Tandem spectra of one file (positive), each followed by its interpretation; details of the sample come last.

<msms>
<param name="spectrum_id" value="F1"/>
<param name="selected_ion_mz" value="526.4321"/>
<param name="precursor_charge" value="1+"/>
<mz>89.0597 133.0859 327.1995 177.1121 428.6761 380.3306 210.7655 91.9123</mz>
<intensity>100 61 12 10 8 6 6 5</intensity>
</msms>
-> Likely formula C27H56O8 ([M+NH4]+, ion C27H60NO8+). Class: Organooxygen compounds. Retention 441 s.
Structure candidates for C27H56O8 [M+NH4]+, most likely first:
CCCCCCCCCCCCCOCCOCCOCCOCCOCCOCCOCCO (19%)
CCCCCCCCCCCC(C)OCCOCCOCCOCCOCCOCCOCCO (in silico) (10%)
not listed (71%)

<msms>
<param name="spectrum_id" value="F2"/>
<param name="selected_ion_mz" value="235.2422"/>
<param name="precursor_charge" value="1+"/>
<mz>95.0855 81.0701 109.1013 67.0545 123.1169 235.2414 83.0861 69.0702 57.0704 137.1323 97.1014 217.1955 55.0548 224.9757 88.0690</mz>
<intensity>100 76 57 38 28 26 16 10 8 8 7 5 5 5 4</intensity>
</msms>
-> Ion formula C17H31+; adduct and structure open. Retention 418 s.
Structure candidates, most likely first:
heptadeca-8,10-dien-7-ol, CCCCCCC=CC=CC(O)CCCCCC as [M+H-H2O]+ (14%)
heptadeca-9,11-dien-8-ol, CCCCCC=CC=CC(O)CCCCCCC as [M+H-H2O]+ (14%)
heptadeca-7,9-dien-6-ol, CCCCCCCC=CC=CC(O)CCCCC as [M+H-H2O]+ (13%)
3Z,6Z,9Z-Heptadecatriene, CCC=CCC=CCC=CCCCCCCC as [M+H]+ (8%)
not listed (51%)
Annotated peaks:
55.0548 = C4H7+
57.0704 = C4H9+
67.0545 = C5H7+
69.0702 = C5H9+
81.0701 = C6H9+
83.0861 = C6H11+
95.0855 = C7H11+
97.1014 = C7H13+
109.1013 = C8H13+
123.1169 = C9H15+
137.1323 = C10H17+ (loss of C7H14)
235.2414 = C17H31+ (precursor)

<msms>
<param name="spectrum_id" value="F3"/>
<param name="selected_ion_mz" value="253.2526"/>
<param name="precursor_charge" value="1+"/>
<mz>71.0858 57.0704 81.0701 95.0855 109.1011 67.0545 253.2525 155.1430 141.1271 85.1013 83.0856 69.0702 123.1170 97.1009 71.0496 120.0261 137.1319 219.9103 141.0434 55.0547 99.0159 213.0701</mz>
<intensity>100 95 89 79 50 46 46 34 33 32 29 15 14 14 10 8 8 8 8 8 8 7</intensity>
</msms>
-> Ion formula C17H33O+; adduct and structure open. Class: Fatty Acyls. Retention 413 s.
Annotated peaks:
55.0547 = C4H7+
57.0704 = C4H9+
67.0545 = C5H7+
69.0702 = C5H9+
71.0496 = C4H7O+
71.0858 = C5H11+
81.0701 = C6H9+
83.0856 = C6H11+
85.1013 = C6H13+
95.0855 = C7H11+
97.1009 = C7H13+
109.1011 = C8H13+
123.1170 = C9H15+
137.1319 = C10H17+
141.1271 = C9H17O+
155.1430 = C10H19O+ (loss of C7H14)
253.2525 = C17H33O+ (precursor)

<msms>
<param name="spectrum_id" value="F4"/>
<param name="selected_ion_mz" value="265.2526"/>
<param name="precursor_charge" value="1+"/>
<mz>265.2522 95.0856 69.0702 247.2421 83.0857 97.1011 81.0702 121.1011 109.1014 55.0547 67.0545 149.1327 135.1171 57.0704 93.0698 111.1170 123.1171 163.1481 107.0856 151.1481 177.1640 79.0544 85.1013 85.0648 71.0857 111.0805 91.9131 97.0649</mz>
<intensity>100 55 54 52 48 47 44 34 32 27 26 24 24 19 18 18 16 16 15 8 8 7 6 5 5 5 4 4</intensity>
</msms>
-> FA 18:1, C18H34O2, [M+H-H2O]+ (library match). Class: fatty acid. Retention 412 s.
Annotated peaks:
55.0547 = C4H7+
57.0704 = C4H9+
67.0545 = C5H7+
69.0702 = C5H9+
71.0857 = C5H11+
79.0544 = C6H7+
81.0702 = C6H9+
83.0857 = C6H11+
85.0648 = C5H9O+
85.1013 = C6H13+
93.0698 = C7H9+
95.0856 = C7H11+
97.0649 = C6H9O+
97.1011 = C7H13+
107.0856 = C8H11+
109.1014 = C8H13+
111.0805 = C7H11O+
111.1170 = C8H15+
121.1011 = C9H13+
123.1171 = C9H15+
135.1171 = C10H15+
149.1327 = C11H17+
151.1481 = C11H19+
163.1481 = C12H19+
177.1640 = C13H21+ (loss of C5H12O)
247.2421 = C18H31+ (loss of H2O)
265.2522 = C18H33O+ (precursor)

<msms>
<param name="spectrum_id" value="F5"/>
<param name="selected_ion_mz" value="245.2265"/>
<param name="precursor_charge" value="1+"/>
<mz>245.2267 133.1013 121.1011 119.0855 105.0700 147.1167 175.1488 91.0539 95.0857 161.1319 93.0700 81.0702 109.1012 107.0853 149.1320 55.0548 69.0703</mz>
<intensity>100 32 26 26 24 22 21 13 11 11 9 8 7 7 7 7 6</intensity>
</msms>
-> Ion formula C18H29+; adduct and structure open. Retention 405 s.
Annotated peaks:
55.0548 = C4H7+
69.0703 = C5H9+
81.0702 = C6H9+
91.0539 = C7H7+
93.0700 = C7H9+
95.0857 = C7H11+
105.0700 = C8H9+
107.0853 = C8H11+
109.1012 = C8H13+
119.0855 = C9H11+
121.1011 = C9H13+
133.1013 = C10H13+
147.1167 = C11H15+ (loss of C7H14)
149.1320 = C11H17+ (loss of C7H12)
161.1319 = C12H17+ (loss of C6H12)
175.1488 = C13H19+ (loss of C5H10)
245.2267 = C18H29+ (precursor)

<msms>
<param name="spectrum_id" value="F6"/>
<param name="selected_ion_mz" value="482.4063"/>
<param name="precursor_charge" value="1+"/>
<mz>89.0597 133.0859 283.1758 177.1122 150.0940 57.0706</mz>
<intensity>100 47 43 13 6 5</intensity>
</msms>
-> Likely formula C25H52O7 ([M+NH4]+, ion C25H56NO7+). Class: Organooxygen compounds. Retention 443 s.
Structure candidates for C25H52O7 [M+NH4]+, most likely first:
CCCCCCCCCCCCCOCCOCCOCCOCCOCCOCCO (28%)
CCCCCCCCCCCC(C)OCCOCCOCCOCCOCCOCCO (in silico) (6%)
not listed (66%)
Annotated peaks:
57.0706 = C4H9+
283.1758 = C12H27O7+

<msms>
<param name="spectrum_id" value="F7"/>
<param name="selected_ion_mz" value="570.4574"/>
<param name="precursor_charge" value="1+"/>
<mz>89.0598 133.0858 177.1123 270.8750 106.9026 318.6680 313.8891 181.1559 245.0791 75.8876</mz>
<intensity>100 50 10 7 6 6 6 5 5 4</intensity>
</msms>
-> Likely formula C29H60O9 ([M+NH4]+, ion C29H64NO9+). Class: Organooxygen compounds. Retention 440 s.
Structure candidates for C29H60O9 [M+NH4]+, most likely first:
CCCCCCCCCCCC(C)OCCOCCOCCOCCOCCOCCOCCOCCO (26%)
CCCCCCCCCCCCCOCCOCCOCCOCCOCCOCCOCCOCCO (14%)
CCCCCCCCCCC(CC)OCCOCCOCCOCCOCCOCCOCCOCCO (in silico) (4%)
CCCCCCC(CCCCCC)OCCOCCOCCOCCOCCOCCOCCOCCO (in silico) (3%)
not listed (53%)
Annotated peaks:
89.0598 = C4H9O2+
133.0858 = C6H13O3+
177.1123 = C8H17O4+

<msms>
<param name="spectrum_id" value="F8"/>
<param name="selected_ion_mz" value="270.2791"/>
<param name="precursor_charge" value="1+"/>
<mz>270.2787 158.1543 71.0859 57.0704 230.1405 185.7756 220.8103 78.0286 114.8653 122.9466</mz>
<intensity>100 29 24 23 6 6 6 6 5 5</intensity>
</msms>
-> Likely formula C17H35NO ([M+H]+, ion C17H36NO+). Retention 470 s.
Structure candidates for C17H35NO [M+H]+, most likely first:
N,N-bis(2-ethylhexyl)formamide, CCCCC(CC)CN(C=O)CC(CC)CCCC (28%)
N,N-dioctylformamide, CCCCCCCCN(C=O)CCCCCCCC (6%)
N-octylnonanamide, CCCCCCCCNC(=O)CCCCCCCC (4%)
not listed (62%)
Annotated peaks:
57.0704 = C4H9+
71.0859 = C5H11+
158.1543 = C9H20NO+
270.2787 = C17H36NO+ (precursor)

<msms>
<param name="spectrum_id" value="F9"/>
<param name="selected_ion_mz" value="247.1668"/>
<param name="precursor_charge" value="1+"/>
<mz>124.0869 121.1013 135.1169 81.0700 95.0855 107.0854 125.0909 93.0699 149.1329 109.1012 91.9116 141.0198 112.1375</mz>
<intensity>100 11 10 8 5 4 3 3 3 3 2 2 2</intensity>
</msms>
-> Ion formula C12H19N6+; adduct and structure open. Retention 419 s.
Annotated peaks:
81.0700 = C6H9+
95.0855 = C7H11+
124.0869 = C6H10N3+

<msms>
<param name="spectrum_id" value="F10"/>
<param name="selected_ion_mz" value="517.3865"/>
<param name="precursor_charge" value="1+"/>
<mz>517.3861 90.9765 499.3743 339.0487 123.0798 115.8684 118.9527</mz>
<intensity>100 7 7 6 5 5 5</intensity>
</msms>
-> Unknown. Retention 494 s.

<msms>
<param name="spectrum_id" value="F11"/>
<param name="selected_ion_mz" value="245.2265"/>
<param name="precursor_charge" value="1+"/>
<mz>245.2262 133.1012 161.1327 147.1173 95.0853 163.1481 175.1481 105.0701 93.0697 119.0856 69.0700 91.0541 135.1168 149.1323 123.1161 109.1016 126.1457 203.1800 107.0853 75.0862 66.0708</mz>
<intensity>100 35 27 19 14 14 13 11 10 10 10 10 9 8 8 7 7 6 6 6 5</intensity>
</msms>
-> Ion formula C18H29+; adduct and structure open. Retention 436 s.
Structure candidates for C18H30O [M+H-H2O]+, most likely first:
octadeca-7,9,12,15-tetraen-6-ol, CCC=CCC=CCC=CC=CC(O)CCCCC (44%)
octadeca-3,6,10,12-tetraen-9-ol, CCC=CCC=CCC(O)C=CC=CCCCCC (6%)
octadeca-4,6,9,12-tetraen-3-ol, CCCCCC=CCC=CCC=CC=CC(O)CC (4%)
not listed (46%)
Annotated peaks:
69.0700 = C5H9+
91.0541 = C7H7+
93.0697 = C7H9+
95.0853 = C7H11+
105.0701 = C8H9+
107.0853 = C8H11+
109.1016 = C8H13+
119.0856 = C9H11+
123.1161 = C9H15+
133.1012 = C10H13+
135.1168 = C10H15+
147.1173 = C11H15+ (loss of C7H14)
149.1323 = C11H17+ (loss of C7H12)
161.1327 = C12H17+ (loss of C6H12)
163.1481 = C12H19+ (loss of C6H10)
175.1481 = C13H19+ (loss of C5H10)
203.1800 = C15H23+ (loss of C3H6)
245.2262 = C18H29+ (precursor)

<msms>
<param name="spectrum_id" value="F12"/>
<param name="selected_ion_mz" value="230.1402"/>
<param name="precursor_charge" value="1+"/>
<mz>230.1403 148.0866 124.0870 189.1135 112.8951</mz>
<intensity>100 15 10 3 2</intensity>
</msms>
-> Ion formula C12H16N5+; adduct and structure open. Retention 453 s.
Annotated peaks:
124.0870 = C6H10N3+
148.0866 = C8H10N3+ (loss of C4H6N2)
189.1135 = C10H13N4+ (loss of C2H3N)
230.1403 = C12H16N5+ (precursor)

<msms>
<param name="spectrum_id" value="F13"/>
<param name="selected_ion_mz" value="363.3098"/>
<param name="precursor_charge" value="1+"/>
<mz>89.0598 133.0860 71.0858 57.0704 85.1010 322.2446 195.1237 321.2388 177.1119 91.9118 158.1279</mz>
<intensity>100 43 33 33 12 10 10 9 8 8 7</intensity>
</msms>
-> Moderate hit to 3,6,9,12-Tetraoxatetracosan-1-ol, CCCCCCCCCCCCOCCOCCOCCOCCO; C20H42O5 as [M+H]+. The formula is firmer than the structure. Chain, branch and double-bond positions are not determined. Retention 428 s.
Annotated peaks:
57.0704 = C4H9+
71.0858 = C5H11+
85.1010 = C6H13+

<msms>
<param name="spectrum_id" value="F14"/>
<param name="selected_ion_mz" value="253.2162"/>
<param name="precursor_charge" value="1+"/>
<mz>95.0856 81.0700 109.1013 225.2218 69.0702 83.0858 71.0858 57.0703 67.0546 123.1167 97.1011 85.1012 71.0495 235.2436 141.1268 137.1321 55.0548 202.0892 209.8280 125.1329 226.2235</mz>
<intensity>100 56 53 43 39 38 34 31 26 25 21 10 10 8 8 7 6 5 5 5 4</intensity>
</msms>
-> Ion formula C16H29O2+; adduct and structure open. Class: Fatty Acyls. Retention 417 s.
Annotated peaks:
55.0548 = C4H7+
57.0703 = C4H9+
67.0546 = C5H7+
69.0702 = C5H9+
71.0495 = C4H7O+
71.0858 = C5H11+
81.0700 = C6H9+
83.0858 = C6H11+
85.1012 = C6H13+
95.0856 = C7H11+
97.1011 = C7H13+
109.1013 = C8H13+
123.1167 = C9H15+
125.1329 = C9H17+
137.1321 = C10H17+
141.1268 = C9H17O+
225.2218 = C15H29O+ (loss of CO)

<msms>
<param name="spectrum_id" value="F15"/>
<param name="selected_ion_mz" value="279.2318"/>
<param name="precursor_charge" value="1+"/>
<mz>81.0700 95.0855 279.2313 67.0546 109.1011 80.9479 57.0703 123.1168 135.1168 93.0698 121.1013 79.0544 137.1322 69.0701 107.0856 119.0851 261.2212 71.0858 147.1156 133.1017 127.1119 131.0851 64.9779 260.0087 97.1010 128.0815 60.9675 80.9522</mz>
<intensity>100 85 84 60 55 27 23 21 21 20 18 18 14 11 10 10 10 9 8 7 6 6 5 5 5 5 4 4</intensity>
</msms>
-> Ion formula C18H31O2+; adduct and structure open. Retention 410 s.
Annotated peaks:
57.0703 = C4H9+
67.0546 = C5H7+
69.0701 = C5H9+
71.0858 = C5H11+
79.0544 = C6H7+
81.0700 = C6H9+
93.0698 = C7H9+
95.0855 = C7H11+
97.1010 = C7H13+
107.0856 = C8H11+
109.1011 = C8H13+
119.0851 = C9H11+
121.1013 = C9H13+
123.1168 = C9H15+
127.1119 = C8H15O+
131.0851 = C10H11+
133.1017 = C10H13+
135.1168 = C10H15+
137.1322 = C10H17+
261.2212 = C18H29O+ (loss of H2O)
279.2313 = C18H31O2+ (precursor)

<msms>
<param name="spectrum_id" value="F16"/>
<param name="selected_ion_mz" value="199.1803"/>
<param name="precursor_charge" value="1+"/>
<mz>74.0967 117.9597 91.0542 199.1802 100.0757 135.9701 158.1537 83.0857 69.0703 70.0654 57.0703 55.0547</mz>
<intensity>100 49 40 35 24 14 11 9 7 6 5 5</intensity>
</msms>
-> Likely formula C11H22N2O ([M+H]+, ion C11H23N2O+). Class: Organic carbonic acids and derivatives. Retention 425 s.
Structure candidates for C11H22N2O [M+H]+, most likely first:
3-cyclohexyl-1,1-diethylurea, CCN(CC)C(=O)NC1CCCCC1 (38%)
not listed (62%)
Annotated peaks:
55.0547 = C4H7+
57.0703 = C4H9+
69.0703 = C5H9+
70.0654 = C4H8N+
74.0967 = C4H12N+
83.0857 = C6H11+
91.0542 = C7H7+
100.0757 = C5H10NO+ (loss of C6H13N)
158.1537 = C9H20NO+ (loss of C2H3N)
199.1802 = C11H23N2O+ (precursor)

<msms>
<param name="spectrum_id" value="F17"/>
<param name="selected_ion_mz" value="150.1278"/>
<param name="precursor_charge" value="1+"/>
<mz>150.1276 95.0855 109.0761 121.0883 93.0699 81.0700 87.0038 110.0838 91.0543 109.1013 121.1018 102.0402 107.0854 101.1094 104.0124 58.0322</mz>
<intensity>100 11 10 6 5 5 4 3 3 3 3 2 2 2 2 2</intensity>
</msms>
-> Ion formula C10H16N+; adduct and structure open. Retention 417 s.
Annotated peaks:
81.0700 = C6H9+ (loss of C4H7N)
91.0543 = C7H7+ (loss of C3H9N)
93.0699 = C7H9+ (loss of C3H7N)
95.0855 = C7H11+ (loss of C3H5N)
107.0854 = C8H11+ (loss of C2H5N)
109.1013 = C8H13+ (loss of C2H3N)
121.0883 = C8H11N+•
121.1018 = C9H13+ (loss of CH3N)
150.1276 = C10H16N+ (precursor)

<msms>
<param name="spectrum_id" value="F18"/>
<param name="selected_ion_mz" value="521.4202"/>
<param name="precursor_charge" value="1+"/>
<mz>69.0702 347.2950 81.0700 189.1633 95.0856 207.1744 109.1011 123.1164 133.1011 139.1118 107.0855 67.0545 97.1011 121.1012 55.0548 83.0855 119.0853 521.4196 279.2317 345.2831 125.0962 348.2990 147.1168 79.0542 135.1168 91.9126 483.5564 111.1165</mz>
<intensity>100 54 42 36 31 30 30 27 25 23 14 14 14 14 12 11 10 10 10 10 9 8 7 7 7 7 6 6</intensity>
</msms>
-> Likely formula C32H56O5 ([M+H]+, ion C32H57O5+). Retention 439 s.
Annotated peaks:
55.0548 = C4H7+
67.0545 = C5H7+
69.0702 = C5H9+
79.0542 = C6H7+
81.0700 = C6H9+
83.0855 = C6H11+
95.0856 = C7H11+
97.1011 = C7H13+
107.0855 = C8H11+
109.1011 = C8H13+
111.1165 = C8H15+
119.0853 = C9H11+
121.1012 = C9H13+
123.1164 = C9H15+
125.0962 = C8H13O+
133.1011 = C10H13+
135.1168 = C10H15+
139.1118 = C9H15O+
147.1168 = C11H15+
189.1633 = C14H21+
207.1744 = C14H23O+
279.2317 = C18H31O2+
347.2950 = C23H39O2+
521.4196 = C32H57O5+ (precursor)

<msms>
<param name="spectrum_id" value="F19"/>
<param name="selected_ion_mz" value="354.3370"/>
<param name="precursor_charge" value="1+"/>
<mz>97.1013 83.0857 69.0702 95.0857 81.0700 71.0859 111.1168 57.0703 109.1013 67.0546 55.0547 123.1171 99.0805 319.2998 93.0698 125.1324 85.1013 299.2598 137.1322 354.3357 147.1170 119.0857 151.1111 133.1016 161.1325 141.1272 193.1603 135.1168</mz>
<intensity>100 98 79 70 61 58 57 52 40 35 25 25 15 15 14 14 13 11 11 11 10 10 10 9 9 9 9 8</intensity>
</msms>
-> Ion formula C22H44NO2+; adduct and structure open. Retention 395 s.
Annotated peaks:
55.0547 = C4H7+
57.0703 = C4H9+
67.0546 = C5H7+
69.0702 = C5H9+
71.0859 = C5H11+
81.0700 = C6H9+
83.0857 = C6H11+
85.1013 = C6H13+
93.0698 = C7H9+
95.0857 = C7H11+
97.1013 = C7H13+
99.0805 = C6H11O+
109.1013 = C8H13+
111.1168 = C8H15+
119.0857 = C9H11+
123.1171 = C9H15+
125.1324 = C9H17+
133.1016 = C10H13+
135.1168 = C10H15+
137.1322 = C10H17+
141.1272 = C9H17O+
147.1170 = C11H15+
151.1111 = C10H15O+
161.1325 = C12H17+
319.2998 = C22H39O+ (loss of H2O + NH3)
354.3357 = C22H44NO2+ (precursor)

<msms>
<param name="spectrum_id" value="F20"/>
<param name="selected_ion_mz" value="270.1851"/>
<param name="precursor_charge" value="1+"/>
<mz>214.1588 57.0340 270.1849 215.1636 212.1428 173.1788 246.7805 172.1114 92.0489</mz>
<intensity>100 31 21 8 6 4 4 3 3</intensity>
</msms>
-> Likely formula C18H23NO ([M+H]+, ion C18H24NO+). Retention 413 s.
Annotated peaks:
57.0340 = C3H5O+
212.1428 = C15H18N+ (loss of C3H6O)
214.1588 = C15H20N+ (loss of C3H4O)
270.1849 = C18H24NO+ (precursor)

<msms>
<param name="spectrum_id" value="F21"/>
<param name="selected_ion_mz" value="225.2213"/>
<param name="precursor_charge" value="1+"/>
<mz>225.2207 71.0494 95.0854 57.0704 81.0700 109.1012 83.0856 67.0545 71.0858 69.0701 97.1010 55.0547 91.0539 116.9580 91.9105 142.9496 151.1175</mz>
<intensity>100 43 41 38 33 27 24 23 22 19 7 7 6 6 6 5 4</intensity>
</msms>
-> Ion formula C15H29O+; adduct and structure open. Retention 415 s.
Annotated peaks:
55.0547 = C4H7+
57.0704 = C4H9+
67.0545 = C5H7+
69.0701 = C5H9+
71.0494 = C4H7O+
71.0858 = C5H11+
81.0700 = C6H9+
83.0856 = C6H11+
95.0854 = C7H11+
97.1010 = C7H13+
109.1012 = C8H13+
225.2207 = C15H29O+ (precursor)

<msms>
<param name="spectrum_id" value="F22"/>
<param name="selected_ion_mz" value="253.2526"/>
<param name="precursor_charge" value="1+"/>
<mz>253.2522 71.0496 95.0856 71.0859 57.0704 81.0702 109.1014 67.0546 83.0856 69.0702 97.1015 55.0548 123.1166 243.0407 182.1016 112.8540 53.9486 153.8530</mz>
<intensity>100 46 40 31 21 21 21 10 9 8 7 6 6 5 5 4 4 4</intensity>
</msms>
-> Ion formula C17H33O+; adduct and structure open. Retention 458 s.
Annotated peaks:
55.0548 = C4H7+
57.0704 = C4H9+
67.0546 = C5H7+
69.0702 = C5H9+
71.0496 = C4H7O+
71.0859 = C5H11+
81.0702 = C6H9+
83.0856 = C6H11+
95.0856 = C7H11+
97.1015 = C7H13+
109.1014 = C8H13+
123.1166 = C9H15+
253.2522 = C17H33O+ (precursor)

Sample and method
Source: Homo sapiens
Acquired on: Q Exactive
Time: Visit2
Method: C18 positive mode Q Exactive
Material: blood plasma
Extract: methanol-water (4:1)
Clinical group: sleep deprivation
Sampling clock time: 23:15
Dataset: ONR Primary - Human-Plasma
